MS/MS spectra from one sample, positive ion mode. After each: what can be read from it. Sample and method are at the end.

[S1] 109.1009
53.036  9 | 55.054  17 = C4H7+ (C4H6 lost) | 56.989  8 | 59.029  6 | 67.054  100 = C5H7+ (C3H6 lost)
76.929  4 | 76.998  21 | 81.069  19 = C6H9+ (C2H4 lost) | 88.915  11 | 89.018  5
109.100  73 = precursor
Composition C8H13+; not identified further. Confidence 0.99. It comes off at 568 s.

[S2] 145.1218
55.055  8 | 56.964  9 | 57.069  26 = C4H9+ (C4H8O2 lost) | 65.038  6 = C5H5+ (C3H12O2 lost) | 67.054  55 = C5H7+ (C3H10O2 lost)
69.069  86 = C5H9+ (C3H8O2 lost) | 81.070  23 = C6H9+ (C2H8O2 lost) | 83.011  6 | 84.959  27 | 98.986  6
109.101  100 = C8H13+ (2 H2O lost) | 127.024  4
Likely formula C8H16O2 ([M+H]+, ion C8H17O2+). Confidence 0.93. It comes off at 571 s.

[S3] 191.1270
57.034  8 = C3H5O+ (C6H14O3 lost) | 73.064  100 = C4H9O+ (C5H10O3 lost) | 84.957  15 | 101.059  48 = C5H9O2+ (C4H10O2 lost) | 113.026  5
115.026  4 | 144.958  5 | 172.983  5 | 173.002  4
Likely formula C9H18O4 ([M+H]+, ion C9H19O4+). Confidence 0.95. It comes off at 596 s.
Ranked candidates for C9H18O4 [M+H]+: 1-(1-methoxypropan-2-yloxy)propan-2-yl acetate, COCC(C)OCC(C)OC(C)=O 0.43; 2-(1-methoxypropan-2-yloxy)propyl acetate, COCC(C)OC(C)COC(C)=O 0.06; 2-(2-methoxypropoxy)propyl acetate, COC(C)COC(C)COC(C)=O 0.04; none of these 0.47

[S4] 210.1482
55.053  11 = C4H7+ (C8H13NO2 lost) | 82.065  9 = C5H8N+ (C7H12O2 lost) | 83.047  33 | 83.083  19 | 85.065  15 = C5H9O+ (C7H11NO lost)
90.060  7 | 100.074  25 | 100.111  14 = C6H14N+ (C6H6O2 lost) | 111.043  12 = C6H7O2+ (C6H13N lost) | 112.075  3
148.017  9 | 182.153  100 = C11H20NO+ (CO lost) | 183.156  6 | 210.149  15 = precursor
Composition C12H20NO2+; not identified further. Confidence 0.99. It comes off at 667 s.

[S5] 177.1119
73.028  100 = C3H5O2+ (C5H12O2 lost) | 83.045  4 | 84.957  51 | 84.975  8 | 89.060  47 = C4H9O2+ (C4H8O2 lost)
95.048  29 = C6H7O+ (C2H10O3 lost) | 107.047  23 | 133.058  6 | 133.086  26 = C6H13O3+ (C2H4O lost) | 133.990  5
Likely formula C8H16O4 ([M+H]+, ion C8H17O4+). Confidence 0.95. It comes off at 688 s.
Ranked candidates for C8H16O4 [M+H]+: Metaldehyde, CC1OC(C)OC(C)OC(C)O1 0.36; 12-Crown-4, C1COCCOCCOCCO1 0.12; none of these 0.52

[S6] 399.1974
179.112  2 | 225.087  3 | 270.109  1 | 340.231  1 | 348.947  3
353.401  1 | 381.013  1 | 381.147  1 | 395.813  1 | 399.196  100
No confident match or formula. It comes off at 691 s.

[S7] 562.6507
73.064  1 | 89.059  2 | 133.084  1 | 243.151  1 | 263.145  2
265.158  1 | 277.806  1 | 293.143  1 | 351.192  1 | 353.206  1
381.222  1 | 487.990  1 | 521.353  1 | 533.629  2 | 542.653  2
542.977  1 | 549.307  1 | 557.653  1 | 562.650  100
Not annotated. It comes off at 746 s.

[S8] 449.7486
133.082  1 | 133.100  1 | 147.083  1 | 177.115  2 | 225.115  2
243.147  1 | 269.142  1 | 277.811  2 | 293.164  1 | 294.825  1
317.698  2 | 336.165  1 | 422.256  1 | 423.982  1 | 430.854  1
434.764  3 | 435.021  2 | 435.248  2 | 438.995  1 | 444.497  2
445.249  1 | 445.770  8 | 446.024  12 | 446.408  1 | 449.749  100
No confident match or formula. It comes off at 754 s.

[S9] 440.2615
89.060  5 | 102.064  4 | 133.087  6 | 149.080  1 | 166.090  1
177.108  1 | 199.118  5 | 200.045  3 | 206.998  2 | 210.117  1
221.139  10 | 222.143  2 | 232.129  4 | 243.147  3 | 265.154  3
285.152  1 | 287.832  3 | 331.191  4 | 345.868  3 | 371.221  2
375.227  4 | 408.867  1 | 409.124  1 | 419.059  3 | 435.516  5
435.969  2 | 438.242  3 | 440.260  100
Unassigned. It comes off at 759 s.

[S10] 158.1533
57.069  22 = C4H9+ (C5H11NO lost) | 70.069  3 | 102.091  56 = C5H12NO+ (C4H8 lost) | 103.091  3 | 127.002  4
158.153  100 = precursor
Likely formula C9H19NO ([M+H]+, ion C9H20NO+). Confidence 0.97. It comes off at 783 s.

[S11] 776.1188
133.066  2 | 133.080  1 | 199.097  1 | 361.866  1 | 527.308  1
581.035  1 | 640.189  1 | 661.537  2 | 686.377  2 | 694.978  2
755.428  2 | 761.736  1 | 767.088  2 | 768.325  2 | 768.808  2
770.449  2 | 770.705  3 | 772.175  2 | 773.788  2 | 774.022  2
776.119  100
Not annotated. It comes off at 788 s.

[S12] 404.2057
69.034  9 = C4H5O+ | 83.049  5 = C5H7O+ | 105.070  100 = C8H9+ | 111.043  4 | 119.050  4
121.064  49 = C8H9O+ | 129.055  10 | 147.064  10 = C6H11O4+
Likely formula C22H26O6 ([M+NH4]+, ion C22H30NO6+). Confidence 0.98. It comes off at 798 s.
Ranked candidates for C22H26O6 [M+NH4]+: Cc1ccc(C2OC3COC(c4ccc(C)cc4)OC3C(C(O)CO)O2)cc1 0.38; Cc1ccc(C2OCC(C(O)C(O)C3COC(c4ccc(C)cc4)O3)O2)cc1 0.09; Cc1ccccc1C1OC2COC(c3ccccc3C)OC2C(C(O)CO)O1 0.04; Cc1ccc(C2OCC(C3OC(c4ccc(C)cc4)OC3C(O)CO)O2)cc1 0.03; none of these 0.46

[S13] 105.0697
51.024  3 | 65.038  3 = C5H5+ (C3H4 lost) | 77.038  31 = C6H5+ (C2H4 lost) | 78.045  1 | 79.054  40 = C6H7+ (C2H2 lost)
81.963  4 | 103.054  20 | 105.069  100 = precursor
Composition C8H9+; not identified further. Confidence 1.00. It comes off at 800 s.

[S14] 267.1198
55.054  11 = C4H7+ | 57.034  20 | 61.025  14 | 69.034  67 = C4H5O+ (C10H14O4 lost) | 79.053  6 = C6H7+ (C8H12O5 lost)
83.048  20 = C5H7O+ (C9H12O4 lost) | 85.027  42 = C4H5O2+ (C10H14O3 lost) | 87.043  4 | 93.069  14 = C7H9+ (C7H10O5 lost) | 97.066  7
99.042  9 | 111.040  17 | 121.064  100 = C8H9O+ (C6H10O4 lost) | 124.991  9 | 129.053  16
147.062  29 | 170.935  3
Composition C14H19O5+; not identified further. Confidence 1.00. It comes off at 801 s.
Ranked candidates for C14H20O6 [M+H-H2O]+: Cc1ccc(C2OC(CO)C(O)C(C(O)CO)O2)cc1 0.06; Cc1ccc(C2OCC(O)C(C(O)C(O)CO)O2)cc1 0.06; none of these 0.88

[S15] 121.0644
51.022  6 = C4H3+ (C4H6O lost) | 55.018  4 = C3H3O+ (C5H6 lost) | 77.038  52 = C6H5+ (C2H4O lost) | 89.017  3 | 91.054  45 = C7H7+ (CH2O lost)
93.069  100 = C7H9+ (CO lost) | 93.971  12 | 103.038  4 | 121.064  18 = precursor
Composition C8H9O+; not identified further. Class: Benzene and substituted derivatives. Confidence 1.00. It comes off at 801 s.

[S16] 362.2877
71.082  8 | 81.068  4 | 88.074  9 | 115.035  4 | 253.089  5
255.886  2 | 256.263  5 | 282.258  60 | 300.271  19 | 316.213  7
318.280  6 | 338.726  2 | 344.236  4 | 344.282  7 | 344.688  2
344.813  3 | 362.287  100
No annotation. It comes off at 823 s.

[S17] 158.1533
55.052  15 | 57.070  100 = C4H9+ (C5H11NO lost) | 69.068  12 | 71.086  41 | 93.974  3
96.936  9 | 102.091  32 = C5H12NO+ (C4H8 lost) | 158.154  46 = precursor
Likely formula C9H19NO ([M+H]+, ion C9H20NO+). Confidence 0.98. It comes off at 831 s.

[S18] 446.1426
230.245  4 | 341.066  14 | 385.091  32 = C20H17O8+ (C2H7NO lost) | 429.116  100 = C22H21O9+ (NH3 lost) | 430.113  6 = C21H20NO9+ (CH4 lost)
Likely formula C22H20O9 ([M+NH4]+, ion C22H24NO9+). Class: Carboxylic acids and derivatives. Confidence 0.91. It comes off at 833 s.
Ranked candidates for C22H20O9 [M+NH4]+: O=C1OCCOCCOC(=O)c2ccc(cc2)C(=O)OCCOC(=O)c2ccc1cc2 0.44; O=C1OCCOCCOC(=O)c2cccc(c2)C(=O)OCCOC(=O)c2cccc1c2 0.25; none of these 0.31

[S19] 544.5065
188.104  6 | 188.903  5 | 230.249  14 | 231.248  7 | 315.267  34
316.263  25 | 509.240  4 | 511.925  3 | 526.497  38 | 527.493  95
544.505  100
No annotation. It comes off at 838 s.

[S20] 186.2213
57.070  100 = C4H9+ (C8H19N lost) | 71.085  63 = C5H11+ (C7H17N lost) | 85.101  16 = C6H13+ (C6H15N lost) | 121.953  5 | 138.979  7
150.136  5 | 168.990  3 | 186.221  47 = precursor
Composition C12H28N+; not identified further. Class: Organonitrogen compounds. Confidence 1.00. It comes off at 842 s.

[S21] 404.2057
55.054  4 | 57.034  7 = C3H5O+ | 69.034  16 = C4H5O+ | 83.049  7 = C5H7O+ | 87.042  6
93.066  4 | 97.099  4 | 105.069  100 = C8H9+ | 106.070  4 | 111.043  12 = C6H7O2+
121.063  48 = C8H9O+ | 129.052  12 | 135.113  3 | 147.061  7 | 186.220  10
326.890  5 | 329.666  6 | 386.277  3 | 387.180  4 = C22H27O6+ (NH3 lost)
Likely formula C22H26O6 ([M+NH4]+, ion C22H30NO6+). Confidence 0.94. It comes off at 845 s.
Ranked candidates for C22H26O6 [M+NH4]+: Cc1ccc(C2OC3COC(c4ccc(C)cc4)OC3C(C(O)CO)O2)cc1 0.28; Cc1ccc(C2OCC(C(O)C(O)C3COC(c4ccc(C)cc4)O3)O2)cc1 0.09; Cc1ccccc1C1OC2COC(c3ccccc3C)OC2C(C(O)CO)O1 0.04; Cc1ccc(C2OCC(C3OC(c4ccc(C)cc4)OC3C(O)CO)O2)cc1 0.03; none of these 0.56

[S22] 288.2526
57.070  6 | 70.063  12 | 71.084  5 = C5H11+ | 85.100  9 = C6H13+ | 88.076  100 = C4H10NO+
97.101  3 = C7H13+ (C9H21NO3 lost) | 106.085  19 = C4H12NO2+ (C12H22O lost) | 111.041  5 | 227.200  38 = C14H27O2+ (C2H7NO lost) | 288.252  15 = precursor
Formula C16H33NO3, ion [M+H]+. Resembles Lauryl diethanolamide (CCCCCCCCCCCC(=O)N(CCO)CCO) but not peak for peak; possibly an isomer. Branching and double-bond position are not determined by this spectrum. Compound class: Lipids and lipid-like molecules / Fatty Acyls. It comes off at 858 s.

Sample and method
Species: Mus musculus
Acquired on: 6545 Q-TOF LC/MS
Study design: Bronchoalveolar lavage fluid from mice with or without induced acute respiratory distress syndrome (ARDS) was profiled by untargeted metabolomics. ARDS mice were treated with engineered extracellular vesicles carrying IL10 or IL4, compared with LPS-only and sham groups and healthy controls.
This injection: latitude and longitude as deposited: 40.00 N, 83.02 W; treatment: sham (no EV treatment); extract: chloroform-methanol-water (1:3:1); health: ARDS model; material: bronchoalveolar lavage fluid
Study: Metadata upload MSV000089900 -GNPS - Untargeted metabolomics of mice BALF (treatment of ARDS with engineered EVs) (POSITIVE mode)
